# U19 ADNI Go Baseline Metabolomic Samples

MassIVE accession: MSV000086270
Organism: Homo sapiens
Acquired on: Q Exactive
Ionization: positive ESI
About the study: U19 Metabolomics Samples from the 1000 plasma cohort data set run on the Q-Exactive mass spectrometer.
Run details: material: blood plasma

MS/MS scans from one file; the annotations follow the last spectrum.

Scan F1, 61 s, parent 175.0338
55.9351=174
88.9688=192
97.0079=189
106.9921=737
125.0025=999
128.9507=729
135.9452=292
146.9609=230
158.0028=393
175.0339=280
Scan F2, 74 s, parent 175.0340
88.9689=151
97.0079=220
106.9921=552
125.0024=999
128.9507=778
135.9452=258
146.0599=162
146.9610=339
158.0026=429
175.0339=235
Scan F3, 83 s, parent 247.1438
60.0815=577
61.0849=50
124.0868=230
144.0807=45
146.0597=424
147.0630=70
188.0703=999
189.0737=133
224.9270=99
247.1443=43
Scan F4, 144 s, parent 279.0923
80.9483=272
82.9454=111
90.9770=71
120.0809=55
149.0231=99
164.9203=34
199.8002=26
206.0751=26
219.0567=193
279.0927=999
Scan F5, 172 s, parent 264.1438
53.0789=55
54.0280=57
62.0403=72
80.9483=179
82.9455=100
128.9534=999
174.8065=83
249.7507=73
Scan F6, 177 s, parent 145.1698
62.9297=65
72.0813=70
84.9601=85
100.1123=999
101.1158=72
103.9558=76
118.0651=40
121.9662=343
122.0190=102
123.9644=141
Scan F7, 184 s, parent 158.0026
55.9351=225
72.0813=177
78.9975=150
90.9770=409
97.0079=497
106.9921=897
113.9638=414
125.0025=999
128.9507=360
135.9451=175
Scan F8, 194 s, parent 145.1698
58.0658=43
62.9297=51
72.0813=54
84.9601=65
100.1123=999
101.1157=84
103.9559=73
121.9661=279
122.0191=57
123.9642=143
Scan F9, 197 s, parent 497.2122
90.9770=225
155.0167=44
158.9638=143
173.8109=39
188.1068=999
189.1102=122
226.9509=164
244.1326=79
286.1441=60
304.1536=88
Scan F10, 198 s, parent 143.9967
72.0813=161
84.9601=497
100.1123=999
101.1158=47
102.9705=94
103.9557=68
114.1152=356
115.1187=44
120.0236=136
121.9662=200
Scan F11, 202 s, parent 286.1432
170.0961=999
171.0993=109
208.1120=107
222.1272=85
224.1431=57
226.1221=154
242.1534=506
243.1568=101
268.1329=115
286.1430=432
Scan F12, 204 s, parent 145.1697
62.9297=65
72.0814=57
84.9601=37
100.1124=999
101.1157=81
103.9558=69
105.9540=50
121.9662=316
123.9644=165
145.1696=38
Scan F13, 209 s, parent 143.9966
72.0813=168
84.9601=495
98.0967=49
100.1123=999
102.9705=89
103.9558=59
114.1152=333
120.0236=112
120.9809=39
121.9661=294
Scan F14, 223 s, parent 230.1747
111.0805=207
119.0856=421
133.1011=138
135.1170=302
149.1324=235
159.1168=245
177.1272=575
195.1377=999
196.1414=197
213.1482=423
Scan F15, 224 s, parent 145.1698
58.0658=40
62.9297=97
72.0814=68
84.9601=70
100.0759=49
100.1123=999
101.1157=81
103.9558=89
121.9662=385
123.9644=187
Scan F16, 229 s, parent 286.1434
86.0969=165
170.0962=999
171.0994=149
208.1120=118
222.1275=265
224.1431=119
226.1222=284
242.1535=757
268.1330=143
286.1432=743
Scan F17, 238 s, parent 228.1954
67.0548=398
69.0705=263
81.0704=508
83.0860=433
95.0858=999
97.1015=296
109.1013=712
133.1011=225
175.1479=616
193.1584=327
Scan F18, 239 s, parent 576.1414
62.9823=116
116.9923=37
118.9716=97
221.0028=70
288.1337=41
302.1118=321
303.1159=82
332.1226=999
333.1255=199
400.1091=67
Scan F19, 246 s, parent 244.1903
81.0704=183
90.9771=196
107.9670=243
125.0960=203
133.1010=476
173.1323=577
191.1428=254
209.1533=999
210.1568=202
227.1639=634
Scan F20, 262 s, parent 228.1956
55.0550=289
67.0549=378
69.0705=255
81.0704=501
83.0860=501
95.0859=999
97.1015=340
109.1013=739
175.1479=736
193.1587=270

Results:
F1 (175.0338): Unknown.
F2 (175.0340): No annotation.
F3 (247.1438): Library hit: Hypaphorine; C14H18N2O2; [M+H]+; C[N+](C)(C)C(Cc1c[nH]c2ccccc12)C(=O)[O-].
Peak formulas, by exact mass: 60.0815 C3H10N+ protonated trimethylamine | 144.0807 C10H10N+ | 146.0597 C9H8NO+ | 188.0703 C11H10NO2+ (C3H9N lost) | 247.1443 precursor
F4 (279.0923): Unassigned.
F5 (264.1438): No annotation.
F6 (145.1698): Ion C8H21N2+, likely [M+H]+ of C8H20N2; structure open.
Possible structures for C8H20N2 [M+H]+ (probability): N,N'-diethylbutane-1,4-diamine, CCNCCCCNCC: 0.27 | something else: 0.73
Peak formulas, by exact mass: 72.0813 C4H10N+ (C4H11N lost) | 100.1123 C6H14N+ (C2H7N lost)
F7 (158.0026): Not annotated.
F8 (145.1698): Ion C8H21N2+, likely [M+H]+ of C8H20N2; structure open.
Possible structures for C8H20N2 [M+H]+ (probability): N,N'-diethylbutane-1,4-diamine, CCNCCCCNCC: 0.28 | something else: 0.72
Peak formulas, by exact mass: 58.0658 C3H8N+ (C5H13N lost) | 72.0813 C4H10N+ (C4H11N lost) | 100.1123 C6H14N+ (C2H7N lost)
F9 (497.2122): Not annotated.
F10 (143.9967): No confident match or formula.
F11 (286.1432): The ion is C17H20NO3+.
Peak formulas, by exact mass: 170.0961 C12H12N+ | 208.1120 C15H14N+ (C2H6O3 lost) | 222.1272 C16H16N+ (CH2O2 + H2O lost) | 224.1431 C16H18N+ (CH2O3 lost) | 226.1221 C15H16NO+ (C2H4O2 lost) | 242.1534 C16H20NO+ (CO2 lost) | 268.1329 C17H18NO2+ (H2O lost) | 286.1430 precursor
F12 (145.1697): Ion C8H21N2+, likely [M+H]+ of C8H20N2; structure open.
Possible structures for C8H20N2 [M+H]+ (probability): N,N'-diethylbutane-1,4-diamine, CCNCCCCNCC: 0.28 | something else: 0.72
Peak formulas, by exact mass: 72.0814 C4H10N+ (C4H11N lost) | 100.1124 C6H14N+ (C2H7N lost) | 145.1696 precursor
F13 (143.9966): Unassigned.
F14 (230.1747): Ion C12H24NO3+, likely [M+NH4]+ of C12H20O3; structure open.
Peak formulas, by exact mass: 111.0805 C7H11O+ | 119.0856 C9H11+ | 133.1011 C10H13+ (C2H11NO3 lost) | 135.1170 C10H15+ (C2H9NO3 lost) | 149.1324 C11H17+ (CH7NO3 lost) | 159.1168 C12H15+ (H9NO3 lost) | 177.1272 C12H17O+ (2 H2O + NH3 lost) | 195.1377 C12H19O2+ (H2O + NH3 lost) | 213.1482 C12H21O3+ (NH3 lost)
F15 (145.1698): Ion C8H21N2+, likely [M+H]+ of C8H20N2; structure open. Likely class: Organonitrogen compounds.
Possible structures for C8H20N2 [M+H]+ (probability): N,N'-diethylbutane-1,4-diamine, CCNCCCCNCC: 0.27 | something else: 0.73
Peak formulas, by exact mass: 58.0658 C3H8N+ (C5H13N lost) | 72.0814 C4H10N+ (C4H11N lost) | 100.1123 C6H14N+ (C2H7N lost)
F16 (286.1434): Ion C17H20NO3+, likely [M+H]+ of C17H19NO3; structure open.
Possible structures (probability): C=Cc1cccc2c3c([nH]c12)C(CC)(CC(=O)O)OCC3 as [M+H]+: 0.21 | CCC1(CC(=O)O)OCCc2c1[nH]c1c(C(C)O)cccc21 as [M+H-H2O]+: 0.10 | something else: 0.69
Peak formulas, by exact mass: 86.0969 C5H12N+ | 170.0962 C12H12N+ | 208.1120 C15H14N+ (C2H6O3 lost) | 222.1275 C16H16N+ (CH2O2 + H2O lost) | 224.1431 C16H18N+ (CH2O3 lost) | 226.1222 C15H16NO+ (C2H4O2 lost) | 242.1535 C16H20NO+ (CO2 lost) | 268.1330 C17H18NO2+ (H2O lost) | 286.1432 precursor
F17 (228.1954): The ion is C13H26NO2+.
Peak formulas, by exact mass: 67.0548 C5H7+ | 69.0705 C5H9+ | 81.0704 C6H9+ | 83.0860 C6H11+ | 95.0858 C7H11+ | 97.1015 C7H13+ | 109.1013 C8H13+ | 133.1011 C10H13+ (C3H13NO2 lost) | 175.1479 C13H19+ (2 H2O + NH3 lost) | 193.1584 C13H21O+ (H2O + NH3 lost)
F18 (576.1414): No annotation.
F19 (244.1903): Ion C13H26NO3+, likely [M+NH4]+ of C13H22O3; structure open.
Possible structures for C13H22O3 [M+NH4]+ (probability): tridecane-2,7,12-trione, CC(=O)CCCCC(=O)CCCCC(C)=O: 0.28 | something else: 0.72
Peak formulas, by exact mass: 81.0704 C6H9+ | 125.0960 C8H13O+ | 133.1010 C10H13+ | 173.1323 C13H17+ (H9NO3 lost) | 191.1428 C13H19O+ (2 H2O + NH3 lost) | 209.1533 C13H21O2+ (H2O + NH3 lost) | 227.1639 C13H23O3+ (NH3 lost)
F20 (228.1956): The ion is C13H26NO2+. Likely class: Fatty Acyls.
Peak formulas, by exact mass: 55.0550 C4H7+ | 67.0549 C5H7+ | 69.0705 C5H9+ | 81.0704 C6H9+ | 83.0860 C6H11+ | 95.0859 C7H11+ | 97.1015 C7H13+ | 109.1013 C8H13+ | 175.1479 C13H19+ (2 H2O + NH3 lost) | 193.1587 C13H21O+ (H2O + NH3 lost)
